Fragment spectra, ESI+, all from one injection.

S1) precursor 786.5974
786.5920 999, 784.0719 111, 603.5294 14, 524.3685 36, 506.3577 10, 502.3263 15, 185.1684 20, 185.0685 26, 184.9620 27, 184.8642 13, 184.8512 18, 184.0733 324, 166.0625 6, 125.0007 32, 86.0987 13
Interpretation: Lipid: PC 36:2 (C44H84NO8P, [M+H]+). Eluted at 414 s.
Annotated peaks: m/z 125.0007 C2H6O4P+; m/z 184.0733 C5H15NO4P+; m/z 502.3263 C26H49NO6P+; m/z 524.3685 C26H55NO7P+

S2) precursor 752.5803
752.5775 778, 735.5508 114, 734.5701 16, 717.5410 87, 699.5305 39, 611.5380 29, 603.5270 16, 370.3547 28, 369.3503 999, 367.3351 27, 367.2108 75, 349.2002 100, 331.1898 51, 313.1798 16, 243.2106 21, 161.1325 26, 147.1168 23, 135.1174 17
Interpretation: C47H78NO6+; most likely C47H74O6 as [M+NH4]+. No structure assigned. Likely class: Steroids and steroid derivatives. Estimated probability 0.96. Eluted at 422 s.
Annotated peaks: m/z 331.1898 C20H27O4+; m/z 349.2002 C20H29O5+; m/z 367.2108 C20H31O6+; m/z 369.3503 C27H45+; m/z 752.5775 precursor

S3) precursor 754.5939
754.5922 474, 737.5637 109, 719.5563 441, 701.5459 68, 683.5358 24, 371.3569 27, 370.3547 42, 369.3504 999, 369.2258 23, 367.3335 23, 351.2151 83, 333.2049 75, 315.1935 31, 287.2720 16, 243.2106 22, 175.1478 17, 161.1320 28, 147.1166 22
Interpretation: C47H80NO6+; most likely C47H76O6 as [M+NH4]+. No structure assigned. Likely class: Steroids and steroid derivatives. Estimated probability 1.00. Eluted at 422 s.
Annotated peaks: m/z 333.2049 C20H29O4+; m/z 351.2151 C20H31O5+; m/z 369.3504 C27H45+; m/z 754.5922 precursor
Chance of each structure for C47H76O6 [M+NH4]+: CCCCCC(C=CC1C2CC(OO2)C1CC=CCCCC(=O)OC1CCC2(C)C(=CCC3C2CCC2(C)C(C(C)CCCC(C)C)CCC32)C1)OO (9%); CCCCCC(O)C=CC1C(=O)CC(O)C1CC(=O)CCCCC(=O)OC1CCC2(C)C(=CCC3C2CCC2(C)C(C(C)CCCC(C)C)CCC32)C1 (in silico) (8%); CCCCCC=CCC(C=CC1C2CC(OO2)C1CCCC(=O)OC1CCC2(C)C(=CCC3C2CCC2(C)C(C(C)CCCC(C)C)CCC32)C1)OO (6%); CCCCCC=CC=CC1CC(C(CC=CCCCC(=O)OC2CCC3(C)C(=CCC4C3CCC3(C)C(C(C)CCCC(C)C)CCC43)C2)OO)OO1 (4%); something else (73%)

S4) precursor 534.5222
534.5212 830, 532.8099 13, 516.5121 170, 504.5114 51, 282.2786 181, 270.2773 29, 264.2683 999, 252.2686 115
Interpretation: The ion is C35H68NO2+. Likely class: Sphingolipids. Estimated probability 1.00. Eluted at 429 s.
Annotated peaks: m/z 252.2686 C17H34N+; m/z 264.2683 C18H34N+; m/z 282.2786 C18H36NO+; m/z 504.5114 C34H66NO+ (CH2O lost); m/z 516.5121 C35H66NO+ (H2O lost); m/z 534.5212 precursor

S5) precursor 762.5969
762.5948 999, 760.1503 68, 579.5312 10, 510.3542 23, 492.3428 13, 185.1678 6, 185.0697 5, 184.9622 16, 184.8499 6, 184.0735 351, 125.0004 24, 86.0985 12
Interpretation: Lipid: PC 34:0 (C42H84NO8P, [M+H]+). Only the total of carbons and double bonds is known. Eluted at 434 s.
Annotated peaks: m/z 125.0004 C2H6O4P+; m/z 184.0735 C5H15NO4P+; m/z 510.3542 C25H53NO7P+; m/z 762.5948 precursor

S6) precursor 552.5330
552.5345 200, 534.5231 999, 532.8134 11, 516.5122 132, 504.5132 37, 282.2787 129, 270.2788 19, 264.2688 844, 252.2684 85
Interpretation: Fragments are those of a ceramide. Mass fits Cer 18:1;O2/17:0, C35H69NO3, as [M+H]+. Eluted at 436 s.
Annotated peaks: m/z 252.2684 C17H34N+; m/z 264.2688 C18H34N+; m/z 282.2787 C18H36NO+; m/z 516.5122 C35H66NO+ (2 H2O lost); m/z 534.5231 C35H68NO2+ (H2O lost); m/z 552.5345 precursor

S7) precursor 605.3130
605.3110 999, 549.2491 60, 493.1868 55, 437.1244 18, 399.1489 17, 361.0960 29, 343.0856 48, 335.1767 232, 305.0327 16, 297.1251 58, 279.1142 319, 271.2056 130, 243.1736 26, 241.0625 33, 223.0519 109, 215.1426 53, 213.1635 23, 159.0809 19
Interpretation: C33H50O6P2, [M+H]+: Bis (2,4-di-tert-butylphenyl) pentaerythritol diphosphite or an isomer (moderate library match). CC(C)(C)c1ccc(OP2OCC3(CO2)COP(Oc2ccc(C(C)(C)C)cc2C(C)(C)C)OC3)c(C(C)(C)C)c1. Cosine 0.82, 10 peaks. Eluted at 439 s.
Annotated peaks: m/z 159.0809 C11H11O+; m/z 213.1635 C16H21+; m/z 215.1426 C15H19O+; m/z 223.0519 C11H12O3P+; m/z 243.1736 C17H23O+; m/z 271.2056 C19H27O+; m/z 605.3110 precursor

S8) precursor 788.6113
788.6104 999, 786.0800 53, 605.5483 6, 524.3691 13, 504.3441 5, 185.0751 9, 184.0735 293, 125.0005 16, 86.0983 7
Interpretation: Level 3: PC 36:1 | C44H86NO8P | [M+H]+. Eluted at 442 s.
Annotated peaks: m/z 125.0005 C2H6O4P+; m/z 184.0735 C5H15NO4P+; m/z 524.3691 C26H55NO7P+; m/z 788.6104 precursor

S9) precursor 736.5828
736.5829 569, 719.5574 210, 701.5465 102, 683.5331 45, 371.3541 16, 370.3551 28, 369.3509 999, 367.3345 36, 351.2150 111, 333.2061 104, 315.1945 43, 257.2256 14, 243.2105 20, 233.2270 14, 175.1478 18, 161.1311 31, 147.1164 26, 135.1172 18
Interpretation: C47H78NO5+; most likely C47H74O5 as [M+NH4]+. No structure assigned. Likely class: Steroids and steroid derivatives. Estimated probability 0.94. Eluted at 450 s.
Annotated peaks: m/z 315.1945 C20H27O3+; m/z 333.2061 C20H29O4+; m/z 351.2150 C20H31O5+; m/z 369.3509 C27H45+; m/z 701.5465 C47H73O4+ (H2O + NH3 lost); m/z 719.5574 C47H75O5+ (NH3 lost); m/z 736.5829 precursor

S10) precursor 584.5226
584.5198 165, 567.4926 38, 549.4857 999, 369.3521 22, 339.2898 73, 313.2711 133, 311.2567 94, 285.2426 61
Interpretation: C35H70NO5+; most likely C35H66O5 as [M+NH4]+. No structure assigned. Likely class: Glycerolipids. Estimated probability 1.00. Eluted at 452 s.
Annotated peaks: m/z 285.2426 C17H33O3+; m/z 311.2567 C19H35O3+; m/z 339.2898 C21H39O3+; m/z 549.4857 C35H65O4+ (H2O + NH3 lost); m/z 584.5198 precursor

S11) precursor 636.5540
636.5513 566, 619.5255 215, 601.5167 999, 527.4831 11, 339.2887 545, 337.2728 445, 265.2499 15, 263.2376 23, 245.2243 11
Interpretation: Lipid: DG 18:1_18:2 (C39H70O5, [M+NH4]+). Eluted at 462 s.
Annotated peaks: m/z 337.2728 C21H37O3+; m/z 339.2887 C21H39O3+; m/z 601.5167 C39H69O4+ (H2O + NH3 lost); m/z 636.5513 precursor

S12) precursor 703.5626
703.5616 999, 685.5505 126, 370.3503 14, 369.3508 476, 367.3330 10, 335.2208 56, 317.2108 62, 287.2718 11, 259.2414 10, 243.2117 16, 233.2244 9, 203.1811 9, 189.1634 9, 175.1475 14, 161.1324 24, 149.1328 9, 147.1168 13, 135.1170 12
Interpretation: The ion is C47H75O4+. Likely class: Steroids and steroid derivatives. Estimated probability 0.93. Eluted at 475 s.
Annotated peaks: m/z 161.1324 C12H17+; m/z 317.2108 C20H29O3+; m/z 335.2208 C20H31O4+; m/z 369.3508 C27H45+; m/z 703.5616 precursor

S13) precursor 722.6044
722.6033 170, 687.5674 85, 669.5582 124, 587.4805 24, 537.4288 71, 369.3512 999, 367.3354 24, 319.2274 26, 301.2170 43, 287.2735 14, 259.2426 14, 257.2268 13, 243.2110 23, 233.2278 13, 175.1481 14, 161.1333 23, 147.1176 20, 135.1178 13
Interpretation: Lipid CE 20:4;O2 (C47H76O4, [M+NH4]+); chains and positions are not fixed. Estimated probability 0.93. Eluted at 475 s.
Annotated peaks: m/z 301.2170 C20H29O2+; m/z 369.3512 C27H45+; m/z 537.4288 C36H57O3+ (C11H23NO lost); m/z 669.5582 C47H73O2+ (2 H2O + NH3 lost); m/z 687.5674 C47H75O3+ (H2O + NH3 lost); m/z 722.6033 precursor

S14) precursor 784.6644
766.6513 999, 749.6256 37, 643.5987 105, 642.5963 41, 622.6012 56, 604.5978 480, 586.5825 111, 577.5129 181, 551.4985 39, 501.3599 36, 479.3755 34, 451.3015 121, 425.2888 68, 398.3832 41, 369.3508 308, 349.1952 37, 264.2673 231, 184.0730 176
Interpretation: C46H90NO8+; most likely C46H89NO8 as [M+H]+. No structure assigned. Likely class: Sphingolipids. Estimated probability 0.91. Eluted at 478 s.
Annotated peaks: m/z 184.0730 C9H12O4+•; m/z 264.2673 C18H34N+; m/z 369.3508 C27H45+; m/z 425.2888 C24H41O6+; m/z 604.5978 C44H76+•; m/z 643.5987 C43H79O3+ (C3H11NO5 lost); m/z 766.6513 C46H88NO7+ (H2O lost)

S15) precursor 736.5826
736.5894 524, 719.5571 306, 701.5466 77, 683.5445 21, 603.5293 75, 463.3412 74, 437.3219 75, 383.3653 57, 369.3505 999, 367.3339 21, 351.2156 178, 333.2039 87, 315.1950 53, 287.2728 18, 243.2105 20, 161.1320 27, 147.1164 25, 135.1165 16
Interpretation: C47H78NO5+; most likely C47H74O5 as [M+NH4]+. No structure assigned. Likely class: Steroids and steroid derivatives. Estimated probability 0.93. Eluted at 483 s.
Annotated peaks: m/z 315.1950 C20H27O3+; m/z 351.2156 C20H31O5+; m/z 369.3505 C27H45+; m/z 383.3653 C28H47+; m/z 463.3412 C28H47O5+; m/z 701.5466 C47H73O4+ (H2O + NH3 lost); m/z 719.5571 C47H75O5+ (NH3 lost); m/z 736.5894 precursor

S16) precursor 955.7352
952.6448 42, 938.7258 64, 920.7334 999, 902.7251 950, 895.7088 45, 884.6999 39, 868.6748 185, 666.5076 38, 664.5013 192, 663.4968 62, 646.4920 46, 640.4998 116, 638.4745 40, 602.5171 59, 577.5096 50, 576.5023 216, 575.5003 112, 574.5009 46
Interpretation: Unassigned. Eluted at 486 s.

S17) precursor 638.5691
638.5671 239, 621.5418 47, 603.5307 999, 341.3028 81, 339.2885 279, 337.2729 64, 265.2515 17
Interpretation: diacylglycerol; DG 18:1_18:1; C39H72O5; [M+NH4]+. Eluted at 487 s.
Annotated peaks: m/z 337.2729 C21H37O3+; m/z 339.2885 C21H39O3+; m/z 621.5418 C39H73O5+ (NH3 lost); m/z 638.5671 precursor

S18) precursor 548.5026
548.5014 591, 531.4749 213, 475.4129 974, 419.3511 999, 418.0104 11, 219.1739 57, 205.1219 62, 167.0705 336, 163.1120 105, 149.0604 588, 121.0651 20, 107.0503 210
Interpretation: The ion is C35H66NO3+. Likely class: Fatty Acyls. Estimated probability 1.00. Eluted at 490 s.
Annotated peaks: m/z 107.0503 C7H7O+; m/z 149.0604 C9H9O2+; m/z 163.1120 C11H15O+; m/z 167.0705 C9H11O3+; m/z 205.1219 C13H17O2+; m/z 219.1739 C15H23O+; m/z 419.3511 C27H47O3+ (C8H19N lost); m/z 475.4129 C31H55O3+ (C4H11N lost); m/z 531.4749 C35H63O3+ (NH3 lost); m/z 548.5014 precursor

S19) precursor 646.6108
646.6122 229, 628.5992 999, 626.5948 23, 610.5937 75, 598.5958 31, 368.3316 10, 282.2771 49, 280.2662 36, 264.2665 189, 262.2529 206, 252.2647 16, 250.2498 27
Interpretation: C42H80NO3+; most likely C42H79NO3 as [M+H]+. No structure assigned. Estimated probability 0.99. Eluted at 490 s.
Annotated peaks: m/z 262.2529 C18H32N+; m/z 610.5937 C42H76NO+ (2 H2O lost); m/z 628.5992 C42H78NO2+ (H2O lost); m/z 646.6122 precursor

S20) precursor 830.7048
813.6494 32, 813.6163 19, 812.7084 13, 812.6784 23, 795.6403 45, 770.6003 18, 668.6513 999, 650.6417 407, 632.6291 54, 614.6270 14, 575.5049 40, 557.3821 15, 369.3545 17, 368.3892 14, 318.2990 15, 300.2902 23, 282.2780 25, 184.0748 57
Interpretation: C48H96NO9+; most likely C48H95NO9 as [M+H]+. No structure assigned. Likely class: Sphingolipids. Estimated probability 0.93. Eluted at 491 s.
Annotated peaks: m/z 184.0748 C12H10NO+; m/z 650.6417 C42H84NO3+ (C6H12O6 lost); m/z 668.6513 C42H86NO4+ (C6H10O5 lost)

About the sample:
Source: Rattus norvegicus
Material: plasma
Treatment: ad libitum feeding
Feeding state: Fed
Genotype: high capacity runner
Time: 52 weeks of diet
Method: reversed phase LC-QTOF
Title: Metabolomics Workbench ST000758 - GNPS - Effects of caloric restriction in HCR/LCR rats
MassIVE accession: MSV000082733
